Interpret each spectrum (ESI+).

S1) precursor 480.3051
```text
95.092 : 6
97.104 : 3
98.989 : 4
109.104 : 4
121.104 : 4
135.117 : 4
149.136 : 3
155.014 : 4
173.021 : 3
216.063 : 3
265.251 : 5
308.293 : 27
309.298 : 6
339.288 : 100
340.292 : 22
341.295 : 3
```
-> Fragments are those of a lysophosphatidylethanolamine. Mass fits LPE 18:1, C23H46NO7P, as [M+H]+. Eluted at 6.7 min.
Fragment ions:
339.288 = C21H39O3+
135.117 = C10H15+

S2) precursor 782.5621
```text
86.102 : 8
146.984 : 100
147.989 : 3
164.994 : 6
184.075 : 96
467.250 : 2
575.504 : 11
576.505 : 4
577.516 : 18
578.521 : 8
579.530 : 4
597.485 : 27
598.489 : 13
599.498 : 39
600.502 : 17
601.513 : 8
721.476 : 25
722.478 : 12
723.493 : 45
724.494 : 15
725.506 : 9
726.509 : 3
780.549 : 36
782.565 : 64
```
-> Tentative composition C42H82NNaO8P+. Likely class: Glycerophospholipids. Confidence 0.83. Eluted at 8.9 min.
Fragment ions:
782.565 = C42H82NNaO8P+ (precursor)
723.493 = C39H73NaO8P+
146.984 = C4H4O4P+

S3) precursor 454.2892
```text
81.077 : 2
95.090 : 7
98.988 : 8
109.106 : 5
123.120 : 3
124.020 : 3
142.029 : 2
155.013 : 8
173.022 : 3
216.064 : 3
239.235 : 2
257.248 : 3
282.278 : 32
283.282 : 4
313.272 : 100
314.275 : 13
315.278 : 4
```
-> lysophosphatidylethanolamine; LPE 16:0; C21H44NO7P; [M+H]+. Eluted at 6.6 min.
Fragment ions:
313.272 = C19H37O3+
282.278 = C18H36NO+

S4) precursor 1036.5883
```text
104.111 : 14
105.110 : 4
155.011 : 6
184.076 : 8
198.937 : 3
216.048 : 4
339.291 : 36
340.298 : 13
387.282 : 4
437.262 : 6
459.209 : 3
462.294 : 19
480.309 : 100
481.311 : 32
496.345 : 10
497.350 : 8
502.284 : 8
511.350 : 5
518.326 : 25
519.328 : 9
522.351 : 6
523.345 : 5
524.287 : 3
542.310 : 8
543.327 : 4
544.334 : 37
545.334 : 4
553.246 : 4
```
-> Unknown. Eluted at 6.7 min.

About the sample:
Organism or sample type: Mus musculus
Instrument: maXis 4G
Material: jejunum
Extract: methanol-water (7:3)
Treatment: taurocholic acid gavage
Title: Bile acids gavage experiment
MassIVE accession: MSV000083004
